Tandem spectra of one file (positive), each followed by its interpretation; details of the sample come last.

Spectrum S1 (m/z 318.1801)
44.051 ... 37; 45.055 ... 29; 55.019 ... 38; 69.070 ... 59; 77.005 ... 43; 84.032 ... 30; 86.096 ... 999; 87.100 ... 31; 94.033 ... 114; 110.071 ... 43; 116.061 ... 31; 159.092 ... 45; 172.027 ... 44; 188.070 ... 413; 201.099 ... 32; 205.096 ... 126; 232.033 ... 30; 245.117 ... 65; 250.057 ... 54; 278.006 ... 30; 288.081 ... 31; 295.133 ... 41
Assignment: Level 3: C17H23N3O3 | [M+H]+ | H-ile-trp-oh or isomer | CCC(C)C(N)C(=O)NC(Cc1c[nH]c2ccccc12)C(=O)O.
Peak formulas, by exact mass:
- m/z 44.051 C2H6N+
- m/z 69.070 C5H9+
- m/z 86.096 C5H12N+
- m/z 159.092 C10H11N2+ (C7H13NO3 lost)
- m/z 188.070 C11H10NO2+ (C6H14N2O lost)
- m/z 205.096 C11H13N2O2+ (C6H11NO lost)

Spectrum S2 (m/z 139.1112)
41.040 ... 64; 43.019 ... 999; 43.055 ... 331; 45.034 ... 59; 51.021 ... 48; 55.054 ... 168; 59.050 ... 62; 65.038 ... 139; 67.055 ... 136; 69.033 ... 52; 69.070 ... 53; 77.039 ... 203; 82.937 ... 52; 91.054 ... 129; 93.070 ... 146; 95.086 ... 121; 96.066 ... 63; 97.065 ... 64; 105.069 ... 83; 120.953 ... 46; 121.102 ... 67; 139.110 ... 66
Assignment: Composition C9H15O+; not identified further. Estimated probability 0.95.
Peak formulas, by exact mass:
- m/z 41.040 C3H5+ (C6H10O lost)
- m/z 43.019 C2H3O+ (C7H12 lost)
- m/z 43.055 C3H7+ (C6H8O lost)
- m/z 45.034 C2H5O+ (C7H10 lost)
- m/z 55.054 C4H7+ (C5H8O lost)
- m/z 59.050 C3H7O+ (C6H8 lost)
- m/z 65.038 C5H5+ (C4H10O lost)
- m/z 67.055 C5H7+ (C4H8O lost)
- m/z 69.033 C4H5O+ (C5H10 lost)
- m/z 69.070 C5H9+ (C4H6O lost)
- m/z 77.039 C6H5+ (C3H10O lost)
- m/z 91.054 C7H7+ (C2H8O lost)
- m/z 93.070 C7H9+ (C2H6O lost)
- m/z 95.086 C7H11+ (C2H4O lost)
- m/z 97.065 C6H9O+ (C3H6 lost)
- m/z 105.069 C8H9+ (CH6O lost)
- m/z 121.102 C9H13+ (H2O lost)
- m/z 139.110 C9H15O+ precursor

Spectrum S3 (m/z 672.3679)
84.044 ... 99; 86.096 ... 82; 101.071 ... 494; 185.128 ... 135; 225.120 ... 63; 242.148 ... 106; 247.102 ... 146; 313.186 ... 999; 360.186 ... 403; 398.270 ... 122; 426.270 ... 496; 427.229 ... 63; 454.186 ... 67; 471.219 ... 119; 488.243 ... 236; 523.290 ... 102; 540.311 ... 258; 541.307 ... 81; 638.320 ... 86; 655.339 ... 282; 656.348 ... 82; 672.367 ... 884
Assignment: Likely formula C28H49N9O10 ([M+H]+, ion C28H50N9O10+). Estimated probability 0.99.
Peak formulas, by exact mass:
- m/z 84.044 C4H6NO+
- m/z 86.096 C5H12N+
- m/z 101.071 C4H9N2O+
- m/z 185.128 C9H17N2O2+
- m/z 247.102 C8H15N4O5+
- m/z 638.320 C27H44N9O9+ (CH6O lost)
- m/z 655.339 C28H47N8O10+ (NH3 lost)
- m/z 672.367 C28H50N9O10+ precursor

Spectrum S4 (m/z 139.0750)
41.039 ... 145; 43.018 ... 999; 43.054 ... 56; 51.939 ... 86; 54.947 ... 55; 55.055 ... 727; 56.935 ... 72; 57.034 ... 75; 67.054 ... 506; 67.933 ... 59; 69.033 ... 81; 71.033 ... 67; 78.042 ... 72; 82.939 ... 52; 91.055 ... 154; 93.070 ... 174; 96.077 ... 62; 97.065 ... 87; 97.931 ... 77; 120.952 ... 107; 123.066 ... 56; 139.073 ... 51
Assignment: Composition C8H11O2+; not identified further. Estimated probability 0.96.
Peak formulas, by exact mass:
- m/z 41.039 C3H5+ (C5H6O2 lost)
- m/z 43.018 C2H3O+ (C6H8O lost)
- m/z 43.054 C3H7+ (C5H4O2 lost)
- m/z 55.055 C4H7+ (C4H4O2 lost)
- m/z 57.034 C3H5O+ (C5H6O lost)
- m/z 67.054 C5H7+ (C3H4O2 lost)
- m/z 69.033 C4H5O+ (C4H6O lost)
- m/z 91.055 C7H7+ (CH4O2 lost)
- m/z 93.070 C7H9+ (CH2O2 lost)
- m/z 97.065 C6H9O+ (C2H2O lost)

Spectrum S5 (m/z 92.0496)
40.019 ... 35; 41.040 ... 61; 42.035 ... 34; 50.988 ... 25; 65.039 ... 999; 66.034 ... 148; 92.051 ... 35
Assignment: Composition C6H6N+; not identified further. Estimated probability 0.93.
Peak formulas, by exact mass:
- m/z 65.039 C5H5+ (HCN lost)
- m/z 66.034 C4H4N+ (C2H2 lost)

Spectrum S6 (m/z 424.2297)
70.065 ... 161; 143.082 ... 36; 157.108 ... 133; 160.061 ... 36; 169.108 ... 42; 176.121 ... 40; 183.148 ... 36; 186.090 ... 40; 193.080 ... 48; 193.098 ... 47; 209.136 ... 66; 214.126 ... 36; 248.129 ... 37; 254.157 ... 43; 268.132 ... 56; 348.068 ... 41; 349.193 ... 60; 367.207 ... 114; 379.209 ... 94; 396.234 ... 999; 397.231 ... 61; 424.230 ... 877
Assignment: Likely formula C18H29N7O5 ([M+H]+, ion C18H30N7O5+). Estimated probability 0.91.
Structure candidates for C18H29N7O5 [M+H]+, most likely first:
- N=C(N)NCCCC1NC(=O)C2CCCN2C(=O)C2CC(O)CN2C(=O)CNC1=O (in silico) (18%)
- N=C(N)NCCCC1NC(=O)C2CC(O)CN2C(=O)CNC(=O)C2CCCN2C1=O (in silico) (4%)
- other (78%)
Peak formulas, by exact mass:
- m/z 70.065 C4H8N+
- m/z 157.108 C6H13N4O+
- m/z 169.108 C7H13N4O+
- m/z 193.098 C10H13N2O2+
- m/z 367.207 C16H27N6O4+ (C2H3NO lost)
- m/z 379.209 C17H27N6O4+ (CH3NO lost)
- m/z 396.234 C17H30N7O4+ (CO lost)
- m/z 424.230 C18H30N7O5+ precursor

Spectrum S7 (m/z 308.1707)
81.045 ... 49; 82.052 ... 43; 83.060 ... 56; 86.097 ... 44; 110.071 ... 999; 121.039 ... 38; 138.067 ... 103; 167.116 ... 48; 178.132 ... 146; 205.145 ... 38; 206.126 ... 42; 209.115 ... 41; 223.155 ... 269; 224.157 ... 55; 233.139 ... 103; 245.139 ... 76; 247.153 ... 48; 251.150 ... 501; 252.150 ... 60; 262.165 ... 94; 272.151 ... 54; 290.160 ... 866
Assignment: Likely formula C14H21N5O3 ([M+H]+, ion C14H22N5O3+). Estimated probability 0.92.
Structure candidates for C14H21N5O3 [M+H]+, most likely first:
- CC(C)CC1NC(=O)CNC(=O)C(Cc2cnc[nH]2)NC1=O (in silico) (11%)
- CC(C)CC1NC(=O)C(Cc2cnc[nH]2)NC(=O)CNC1=O (in silico) (9%)
- other (80%)
Peak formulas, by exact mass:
- m/z 81.045 C4H5N2+
- m/z 83.060 C4H7N2+
- m/z 86.097 C5H12N+
- m/z 110.071 C5H8N3+ (C9H14N2O3 lost)
- m/z 138.067 C6H8N3O+ (C8H14N2O2 lost)
- m/z 223.155 C11H19N4O+ (C3H3NO2 lost)
- m/z 233.139 C12H17N4O+ (C2H5NO2 lost)
- m/z 245.139 C13H17N4O+ (CH5NO2 lost)
- m/z 247.153 C13H19N4O+ (CH3NO2 lost)
- m/z 251.150 C12H19N4O2+ (C2H3NO lost)
- m/z 262.165 C13H20N5O+ (CH2O2 lost)
- m/z 272.151 C14H18N5O+ (2 H2O lost)
- m/z 290.160 C14H20N5O2+ (H2O lost)

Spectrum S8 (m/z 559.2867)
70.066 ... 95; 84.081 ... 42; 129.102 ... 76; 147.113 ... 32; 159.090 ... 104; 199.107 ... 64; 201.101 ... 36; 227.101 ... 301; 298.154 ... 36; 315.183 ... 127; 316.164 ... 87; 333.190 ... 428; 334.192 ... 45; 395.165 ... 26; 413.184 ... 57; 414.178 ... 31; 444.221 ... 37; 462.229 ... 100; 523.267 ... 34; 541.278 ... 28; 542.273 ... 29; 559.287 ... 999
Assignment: Likely formula C27H38N6O7 ([M+H]+, ion C27H39N6O7+). Class: Polypeptides. Estimated probability 0.95.
Structure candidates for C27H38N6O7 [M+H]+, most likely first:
- NCCCCC(NC(=O)C(Cc1c[nH]c2ccccc12)NC(=O)C(CCC(=O)O)NC(=O)C1CCCN1)C(=O)O (in silico) (15%)
- other (85%)
Peak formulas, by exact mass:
- m/z 70.066 C4H8N+
- m/z 84.081 C5H10N+
- m/z 129.102 C6H13N2O+
- m/z 147.113 C6H15N2O2+
- m/z 199.107 C9H15N2O3+
- m/z 227.101 C10H15N2O4+
- m/z 298.154 C17H20N3O2+
- m/z 316.164 C17H22N3O3+
- m/z 395.165 C16H23N6O6+ (C11H16O lost)
- m/z 444.221 C22H30N5O5+ (C5H9NO2 lost)
- m/z 462.229 C26H30N4O4+•
- m/z 523.267 C27H35N6O5+ (2 H2O lost)
- m/z 541.278 C27H37N6O6+ (H2O lost)
- m/z 559.287 C27H39N6O7+ precursor

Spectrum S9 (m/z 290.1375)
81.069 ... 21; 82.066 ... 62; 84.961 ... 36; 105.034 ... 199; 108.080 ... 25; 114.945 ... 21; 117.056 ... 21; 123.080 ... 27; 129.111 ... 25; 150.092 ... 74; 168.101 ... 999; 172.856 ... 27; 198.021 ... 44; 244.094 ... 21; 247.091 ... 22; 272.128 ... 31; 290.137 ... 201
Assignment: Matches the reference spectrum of Benzoylecgonine. Formula C16H19NO4, ion [M+H]+, structure CN1C2CCC1C(C(=O)O)C(OC(=O)c1ccccc1)C2.
Peak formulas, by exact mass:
- m/z 82.066 C5H8N+
- m/z 105.034 C7H5O+ benzoyl
- m/z 150.092 C9H12NO+ (C7H8O3 lost)
- m/z 168.101 C9H14NO2+ (piece *C1CC2CCC(C1C(=O)O)N2C)
- m/z 272.128 C16H18NO3+ (H2O lost)
- m/z 290.137 C16H20NO4+ precursor

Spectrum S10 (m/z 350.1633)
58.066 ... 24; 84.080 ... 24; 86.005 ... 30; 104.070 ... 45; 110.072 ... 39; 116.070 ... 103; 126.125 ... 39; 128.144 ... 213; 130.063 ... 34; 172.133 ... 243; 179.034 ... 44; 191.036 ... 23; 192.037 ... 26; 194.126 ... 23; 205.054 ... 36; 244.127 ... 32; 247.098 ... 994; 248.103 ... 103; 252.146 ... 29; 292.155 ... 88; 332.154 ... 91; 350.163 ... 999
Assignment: Likely formula C18H24ClN3O2 ([M+H]+, ion C18H25ClN3O2+). Estimated probability 0.95.
Structure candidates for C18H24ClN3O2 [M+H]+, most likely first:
- CCN(CCCC(C)Nc1ccnc2cc(Cl)ccc12)CC(=O)O (in silico) (19%)
- other (81%)
Peak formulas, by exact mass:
- m/z 104.070 C4H10NO2+
- m/z 116.070 C5H10NO2+
- m/z 128.144 C8H18N+
- m/z 172.133 C9H18NO2+ (C9H7ClN2 lost)
- m/z 247.098 C14H16ClN2+ (C4H9NO2 lost)
- m/z 292.155 C16H23ClN3+ (C2H2O2 lost)
- m/z 332.154 C18H23ClN3O+ (H2O lost)
- m/z 350.163 C18H25ClN3O2+ precursor

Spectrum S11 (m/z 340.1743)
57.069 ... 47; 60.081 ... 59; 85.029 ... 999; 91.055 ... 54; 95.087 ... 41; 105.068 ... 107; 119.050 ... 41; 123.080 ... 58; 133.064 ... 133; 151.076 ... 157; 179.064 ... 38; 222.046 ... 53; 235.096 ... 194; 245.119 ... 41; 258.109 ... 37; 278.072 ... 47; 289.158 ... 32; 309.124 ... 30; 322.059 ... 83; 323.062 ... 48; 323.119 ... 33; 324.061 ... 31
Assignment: Composition C17H26NO6+; not identified further. Estimated probability 1.00.
Peak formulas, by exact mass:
- m/z 57.069 C4H9+
- m/z 60.081 C3H10N+
- m/z 85.029 C4H5O2+
- m/z 91.055 C7H7+
- m/z 105.068 C8H9+
- m/z 123.080 C8H11O+
- m/z 133.064 C9H9O+
- m/z 151.076 C9H11O2+ (C8H15NO4 lost)
- m/z 235.096 C13H15O4+ (C4H11NO2 lost)

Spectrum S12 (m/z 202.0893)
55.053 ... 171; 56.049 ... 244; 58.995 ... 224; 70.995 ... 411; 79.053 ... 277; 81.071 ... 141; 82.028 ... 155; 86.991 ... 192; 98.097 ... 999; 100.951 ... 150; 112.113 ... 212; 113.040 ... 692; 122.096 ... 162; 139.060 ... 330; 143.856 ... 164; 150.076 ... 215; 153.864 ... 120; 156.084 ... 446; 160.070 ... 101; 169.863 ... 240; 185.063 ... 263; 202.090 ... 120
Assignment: Likely formula C9H15NO2S ([M+H]+, ion C9H16NO2S+). Class: Carboxylic acids and derivatives. Estimated probability 0.94.
Structure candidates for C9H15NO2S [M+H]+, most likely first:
- 1-thia-4-azaspiro[4.5]decane-3-carboxylic acid, O=C(O)C1CSC2(CCCCC2)N1 (45%)
- 2-pentyl-4,5-dihydro-1,3-thiazole-4-carboxylic acid, CCCCCC1=NC(C(=O)O)CS1 (25%)
- 2-cyclopentyl-1,3-thiazolidine-4-carboxylic acid, O=C(O)C1CSC(C2CCCC2)N1 (4%)
- other (26%)
Peak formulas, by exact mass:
- m/z 55.053 C4H7+ (C5H9NO2S lost)
- m/z 56.049 C3H6N+ (C6H10O2S lost)
- m/z 58.995 C2H3S+ (C7H13NO2 lost)
- m/z 70.995 C3H3S+ (C6H13NO2 lost)
- m/z 79.053 C6H7+ (C3H9NO2S lost)
- m/z 81.071 C6H9+ (C3H7NO2S lost)
- m/z 82.028 C4H4NO+ (C5H12OS lost)
- m/z 98.097 C6H12N+ (C3H4O2S lost)
- m/z 112.113 C7H14N+ (C2H2O2S lost)
- m/z 122.096 C8H12N+ (CH4O2S lost)
- m/z 156.084 C8H14NS+ (CH2O2 lost)
- m/z 185.063 C9H13O2S+ (NH3 lost)
- m/z 202.090 C9H16NO2S+ precursor

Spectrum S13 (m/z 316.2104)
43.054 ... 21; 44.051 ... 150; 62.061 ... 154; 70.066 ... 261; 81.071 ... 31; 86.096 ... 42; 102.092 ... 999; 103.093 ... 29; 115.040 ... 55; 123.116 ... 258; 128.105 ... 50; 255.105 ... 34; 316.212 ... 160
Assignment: Likely formula C16H29NO5 ([M+H]+, ion C16H30NO5+). Estimated probability 0.94.
Structure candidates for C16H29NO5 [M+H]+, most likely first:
- COC(=O)CCC(=O)OCCN1C(C)(C)CC(O)CC1(C)C (10%)
- CC1(C)CC(OC(=O)CCCC(=O)O)CC(C)(C)N1CCO (in silico) (4%)
- COC(=O)CCC(=O)OC1CC(C)(C)N(CCO)C(C)(C)C1 (in silico) (4%)
- other (82%)
Peak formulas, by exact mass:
- m/z 44.051 C2H6N+
- m/z 62.061 C2H8NO+
- m/z 70.066 C4H8N+
- m/z 86.096 C5H12N+
- m/z 102.092 C5H12NO+
- m/z 123.116 C9H15+ (C7H15NO5 lost)
- m/z 128.105 C7H14NO+ (C9H16O4 lost)
- m/z 316.212 C16H30NO5+ precursor

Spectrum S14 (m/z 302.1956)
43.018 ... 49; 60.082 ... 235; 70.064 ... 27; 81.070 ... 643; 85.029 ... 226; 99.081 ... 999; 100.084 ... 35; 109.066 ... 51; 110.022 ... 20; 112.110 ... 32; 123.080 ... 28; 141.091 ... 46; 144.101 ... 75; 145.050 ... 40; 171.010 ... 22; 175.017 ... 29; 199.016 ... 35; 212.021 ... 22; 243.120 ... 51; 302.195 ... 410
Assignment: Likely formula C15H27NO5 ([M+H]+, ion C15H28NO5+). Estimated probability 0.92.
Structure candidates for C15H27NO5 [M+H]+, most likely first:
- CC1CCCC(CC(=O)OC(CC(=O)[O-])C[N+](C)(C)C)O1 (in silico) (12%)
- CCC1CCC(CC(=O)OC(CC(=O)[O-])C[N+](C)(C)C)O1 (in silico) (3%)
- other (85%)
Peak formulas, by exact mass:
- m/z 43.018 C2H3O+
- m/z 60.082 C3H10N+
- m/z 81.070 C6H9+
- m/z 85.029 C4H5O2+
- m/z 99.081 C6H11O+
- m/z 109.066 C7H9O+ (C8H19NO4 lost)
- m/z 141.091 C8H13O2+ (C7H15NO3 lost)
- m/z 144.101 C7H14NO2+ (C8H14O3 lost)
- m/z 145.050 C6H9O4+ (C9H19NO lost)
- m/z 302.195 C15H28NO5+ precursor

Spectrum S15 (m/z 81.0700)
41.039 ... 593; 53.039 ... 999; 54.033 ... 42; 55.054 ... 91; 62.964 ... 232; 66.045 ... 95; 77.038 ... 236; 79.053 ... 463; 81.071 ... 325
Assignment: Ion formula probably C6H9+. Estimated probability 0.73.
Peak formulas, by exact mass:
- m/z 41.039 C3H5+ (C3H4 lost)
- m/z 53.039 C4H5+ (C2H4 lost)
- m/z 55.054 C4H7+ (C2H2 lost)
- m/z 81.071 C6H9+ precursor

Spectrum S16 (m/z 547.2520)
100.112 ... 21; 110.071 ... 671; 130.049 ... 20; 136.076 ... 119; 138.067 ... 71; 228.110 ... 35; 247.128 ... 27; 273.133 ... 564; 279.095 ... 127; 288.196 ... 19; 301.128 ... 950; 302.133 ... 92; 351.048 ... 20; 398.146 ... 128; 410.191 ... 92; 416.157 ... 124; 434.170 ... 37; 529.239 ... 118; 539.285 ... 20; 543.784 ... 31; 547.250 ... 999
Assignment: Likely formula C25H34N6O8 ([M+H]+, ion C25H35N6O8+). Estimated probability 0.99.
Structure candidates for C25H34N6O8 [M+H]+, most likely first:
- CCC(C)C(NC(=O)C(CC(=O)O)NC(=O)C(Cc1ccc(O)cc1)NC(=O)C(N)Cc1cnc[nH]1)C(=O)O (in silico) (11%)
- CC(C)CC(NC(=O)C(CC(=O)O)NC(=O)C(Cc1ccc(O)cc1)NC(=O)C(N)Cc1cnc[nH]1)C(=O)O (in silico) (10%)
- other (79%)
Peak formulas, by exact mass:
- m/z 110.071 C5H8N3+
- m/z 136.076 C8H10NO+
- m/z 138.067 C6H8N3O+
- m/z 410.191 C19H28N3O7+ (C6H7N3O lost)
- m/z 529.239 C25H33N6O7+ (H2O lost)
- m/z 547.250 C25H35N6O8+ precursor

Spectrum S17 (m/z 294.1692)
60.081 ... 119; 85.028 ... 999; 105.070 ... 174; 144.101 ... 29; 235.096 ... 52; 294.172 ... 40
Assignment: Composition C16H24NO4+; not identified further. Estimated probability 1.00.
Peak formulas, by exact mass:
- m/z 60.081 C3H10N+
- m/z 85.028 C4H5O2+
- m/z 105.070 C8H9+ (C8H15NO4 lost)
- m/z 235.096 C13H15O4+ (C3H9N lost)
- m/z 294.172 C16H24NO4+ precursor

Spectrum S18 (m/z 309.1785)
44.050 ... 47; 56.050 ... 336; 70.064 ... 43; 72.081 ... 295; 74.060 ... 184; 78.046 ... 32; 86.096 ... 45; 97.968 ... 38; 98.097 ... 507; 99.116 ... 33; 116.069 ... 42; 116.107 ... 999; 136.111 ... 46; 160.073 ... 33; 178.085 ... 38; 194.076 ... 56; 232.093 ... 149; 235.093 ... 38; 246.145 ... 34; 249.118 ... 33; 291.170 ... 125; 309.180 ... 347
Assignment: C16H24N2O4, [M+H]+: Diacetolol or an isomer (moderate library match). CC(=O)Nc1ccc(OCC(O)CNC(C)C)c(C(C)=O)c1.
Peak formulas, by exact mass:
- m/z 56.050 C3H6N+
- m/z 72.081 C4H10N+
- m/z 74.060 C3H8NO+
- m/z 86.096 C5H12N+
- m/z 98.097 C6H12N+
- m/z 116.107 C6H14NO+ (C10H11NO3 lost)
- m/z 291.170 C16H23N2O3+ (H2O lost)
- m/z 309.180 C16H25N2O4+ precursor

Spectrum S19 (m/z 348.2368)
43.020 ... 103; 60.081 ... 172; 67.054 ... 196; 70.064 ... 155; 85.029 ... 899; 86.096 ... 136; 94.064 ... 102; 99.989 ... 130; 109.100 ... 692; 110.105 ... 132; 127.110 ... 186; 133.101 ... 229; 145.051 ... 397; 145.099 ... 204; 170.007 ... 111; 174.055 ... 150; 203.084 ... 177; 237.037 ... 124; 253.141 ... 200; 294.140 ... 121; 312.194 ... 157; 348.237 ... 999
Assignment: Lipid: CAR 10:0;O2 (C17H33NO6, [M+H]+).
Peak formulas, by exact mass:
- m/z 60.081 C3H10N+
- m/z 67.054 C5H7+
- m/z 85.029 C4H5O2+
- m/z 86.096 C5H12N+
- m/z 94.064 C6H8N+
- m/z 109.100 C8H13+
- m/z 127.110 C8H15O+
- m/z 133.101 C10H13+
- m/z 145.051 C9H7NO+•
- m/z 253.141 C14H21O4+ (C3H13NO2 lost)
- m/z 312.194 C17H28O5+•
- m/z 348.237 C17H34NO6+ precursor

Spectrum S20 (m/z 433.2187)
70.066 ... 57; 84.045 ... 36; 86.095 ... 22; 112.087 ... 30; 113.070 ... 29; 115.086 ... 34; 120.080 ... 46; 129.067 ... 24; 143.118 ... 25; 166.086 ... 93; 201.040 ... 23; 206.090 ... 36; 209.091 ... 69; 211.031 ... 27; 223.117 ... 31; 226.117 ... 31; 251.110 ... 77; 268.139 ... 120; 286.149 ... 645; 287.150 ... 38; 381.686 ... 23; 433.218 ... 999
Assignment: Likely formula C20H28N6O5 ([M+H]+, ion C20H29N6O5+). Estimated probability 0.94.
Structure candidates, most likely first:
- N=C(N)NCCCC(NC(=O)C1CCC(=O)N1)C(=O)NC(Cc1ccccc1)C(=O)O as [M+H]+ (in silico) (14%)
- Glu-Arg-Phe, NC(N)=NCCCC(NC(=O)C(N)CCC(=O)O)C(=O)NC(Cc1ccccc1)C(=O)O as [M+H-H2O]+ (4%)
- other (82%)
Peak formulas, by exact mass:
- m/z 70.066 C4H8N+
- m/z 84.045 C4H6NO+
- m/z 112.087 C5H10N3+
- m/z 113.070 C5H9N2O+
- m/z 115.086 C5H11N2O+
- m/z 120.080 C8H10N+
- m/z 166.086 C9H12NO2+
- m/z 209.091 C10H13N2O3+
- m/z 226.117 C10H16N3O3+
- m/z 251.110 C6H15N6O5+ (C14H14 lost)
- m/z 268.139 C11H18N5O3+ (C9H11NO2 lost)
- m/z 286.149 C11H20N5O4+ (C9H9NO lost)
- m/z 433.218 C20H29N6O5+ precursor

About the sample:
Species: Homo sapiens
Instrument: 6545 Q-TOF LC/MS
Project: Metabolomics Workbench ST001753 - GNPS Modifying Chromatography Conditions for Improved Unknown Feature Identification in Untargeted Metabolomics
